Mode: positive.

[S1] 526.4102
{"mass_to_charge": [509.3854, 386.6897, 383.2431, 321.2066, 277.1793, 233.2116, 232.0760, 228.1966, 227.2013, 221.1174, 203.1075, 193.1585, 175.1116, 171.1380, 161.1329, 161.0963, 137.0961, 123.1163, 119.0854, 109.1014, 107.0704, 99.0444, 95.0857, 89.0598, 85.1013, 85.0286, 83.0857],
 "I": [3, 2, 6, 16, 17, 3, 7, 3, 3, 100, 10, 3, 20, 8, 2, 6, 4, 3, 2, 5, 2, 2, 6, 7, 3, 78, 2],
 "label": ["", "", "C21H35O6+", "", "C17H25O3+", "", "", "", "", "C13H17O3+", "C13H15O2+", "", "C12H15O+", "C10H19O2+", "", "C11H13O+", "C9H13O+", "", "", "C8H13+", "", "", "C7H11+", "", "", "C4H5O2+", ""]}
Result: Ion C30H56NO6+, likely [M+NH4]+ of C30H52O6; structure open. (p = 0.78). Retention time: 698 s.

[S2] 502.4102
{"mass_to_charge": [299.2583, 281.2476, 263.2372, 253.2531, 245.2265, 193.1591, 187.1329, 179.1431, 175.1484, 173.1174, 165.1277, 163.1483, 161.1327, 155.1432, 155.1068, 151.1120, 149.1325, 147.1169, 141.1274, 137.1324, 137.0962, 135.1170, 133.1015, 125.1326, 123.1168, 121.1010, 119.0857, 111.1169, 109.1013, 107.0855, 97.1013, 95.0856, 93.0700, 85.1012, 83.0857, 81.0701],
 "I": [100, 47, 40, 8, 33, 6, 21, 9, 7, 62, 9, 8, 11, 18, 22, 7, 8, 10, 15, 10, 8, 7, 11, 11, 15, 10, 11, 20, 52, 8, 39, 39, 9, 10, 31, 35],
 "label": ["C18H35O3+", "C18H33O2+", "C18H31O+", "C17H33O+", "C18H29+", "C13H21O+", "C10H19O3+", "C12H19O+", "C13H19+", "C9H17O3+", "C11H17O+", "C12H19+", "C12H17+", "C10H19O+", "C9H15O2+", "C10H15O+", "C11H17+", "C11H15+", "C9H17O+", "C10H17+", "C9H13O+", "C10H15+", "C10H13+", "C9H17+", "C9H15+", "C9H13+", "C9H11+", "C8H15+", "C8H13+", "C8H11+", "C7H13+", "C7H11+", "C7H9+", "C6H13+", "C6H11+", "C6H9+"]}
Result: Ion formula C28H56NO6+; adduct and structure open. (p = 0.95). Retention time: 699 s.

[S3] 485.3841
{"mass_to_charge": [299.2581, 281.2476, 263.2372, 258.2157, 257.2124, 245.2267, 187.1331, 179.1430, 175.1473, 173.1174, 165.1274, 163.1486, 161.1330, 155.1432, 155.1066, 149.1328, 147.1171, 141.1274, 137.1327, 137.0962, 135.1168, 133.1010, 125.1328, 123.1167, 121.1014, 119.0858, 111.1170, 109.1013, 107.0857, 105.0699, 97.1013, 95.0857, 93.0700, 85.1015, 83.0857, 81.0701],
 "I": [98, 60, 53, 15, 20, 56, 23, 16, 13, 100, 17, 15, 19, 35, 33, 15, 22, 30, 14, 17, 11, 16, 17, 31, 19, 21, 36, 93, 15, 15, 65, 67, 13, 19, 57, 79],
 "label": ["C18H35O3+", "C18H33O2+", "C18H31O+", "", "", "C18H29+", "C10H19O3+", "C12H19O+", "C13H19+", "C9H17O3+", "C11H17O+", "C12H19+", "C12H17+", "C10H19O+", "C9H15O2+", "C11H17+", "C11H15+", "C9H17O+", "C10H17+", "C9H13O+", "C10H15+", "C10H13+", "C9H17+", "C9H15+", "C9H13+", "C9H11+", "C8H15+", "C8H13+", "C8H11+", "C8H9+", "C7H13+", "C7H11+", "C7H9+", "C6H13+", "C6H11+", "C6H9+"]}
Result: Ion formula C28H53O6+; adduct and structure open. This ion alone may not settle the call. (p = 0.93). Retention time: 699 s.

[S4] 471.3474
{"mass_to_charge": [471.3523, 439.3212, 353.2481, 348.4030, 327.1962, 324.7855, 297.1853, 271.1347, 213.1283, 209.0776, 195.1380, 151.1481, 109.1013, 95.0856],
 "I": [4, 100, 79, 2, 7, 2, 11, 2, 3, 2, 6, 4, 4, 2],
 "label": ["C30H47O4+ precursor", "C29H43O3+", "C24H33O2+", "", "C21H27O3+", "", "C20H25O2+", "", "", "", "C12H19O2+", "", "C8H13+", ""]}
Result: Ion formula C30H47O4+; adduct and structure open. (p = 1.00). Retention time: 710 s.

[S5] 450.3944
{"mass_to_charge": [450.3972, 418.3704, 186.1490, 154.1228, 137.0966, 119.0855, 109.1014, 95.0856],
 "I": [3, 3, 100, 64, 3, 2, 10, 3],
 "label": ["C28H52NO3+ precursor", "", "C10H20NO2+", "C9H16NO+", "", "", "C8H13+", ""]}
Result: Ion formula C28H52NO3+; adduct and structure open. (p = 1.00). Retention time: 721 s.

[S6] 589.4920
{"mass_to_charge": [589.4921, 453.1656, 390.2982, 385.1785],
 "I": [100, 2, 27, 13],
 "label": ["C34H66N2NaO4+ precursor", "", "C22H41NNaO3+", ""]}
Result: Ion formula C34H66N2NaO4+; adduct and structure open. This ion alone may not settle the call. (p = 0.94). Retention time: 743 s.

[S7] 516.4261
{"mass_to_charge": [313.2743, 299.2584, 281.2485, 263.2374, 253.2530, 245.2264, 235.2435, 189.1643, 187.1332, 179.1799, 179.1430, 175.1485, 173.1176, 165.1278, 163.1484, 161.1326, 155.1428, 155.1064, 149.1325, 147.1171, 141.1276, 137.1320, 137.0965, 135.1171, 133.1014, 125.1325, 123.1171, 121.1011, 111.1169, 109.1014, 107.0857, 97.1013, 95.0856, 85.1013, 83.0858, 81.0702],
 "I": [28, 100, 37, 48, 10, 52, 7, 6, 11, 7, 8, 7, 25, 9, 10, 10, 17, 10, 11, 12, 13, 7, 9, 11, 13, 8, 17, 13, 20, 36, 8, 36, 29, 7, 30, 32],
 "label": ["C19H37O3+", "C18H35O3+", "C18H33O2+", "C18H31O+", "C17H33O+", "C18H29+", "", "C14H21+", "C10H19O3+", "C13H23+", "C12H19O+", "C13H19+", "C9H17O3+", "C11H17O+", "C12H19+", "C12H17+", "C10H19O+", "C9H15O2+", "C11H17+", "C11H15+", "C9H17O+", "C10H17+", "C9H13O+", "C10H15+", "C10H13+", "C9H17+", "C9H15+", "C9H13+", "C8H15+", "C8H13+", "C8H11+", "C7H13+", "C7H11+", "C6H13+", "C6H11+", "C6H9+"]}
Result: Ion C29H58NO6+, likely [M+NH4]+ of C29H54O6; structure open. (p = 0.97). Retention time: 745 s.

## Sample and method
Source given for the study: environmental samples
Acquired on: Q Exactive
Study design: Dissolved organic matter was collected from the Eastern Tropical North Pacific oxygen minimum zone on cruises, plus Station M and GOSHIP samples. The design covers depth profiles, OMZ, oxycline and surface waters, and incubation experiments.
Extract: solid phase extraction (PPL), methanol
Material: dissolved organic matter from seawater (PPL extract)
Method: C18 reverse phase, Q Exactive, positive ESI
Dataset: Lab ETNP 2017 and 2018
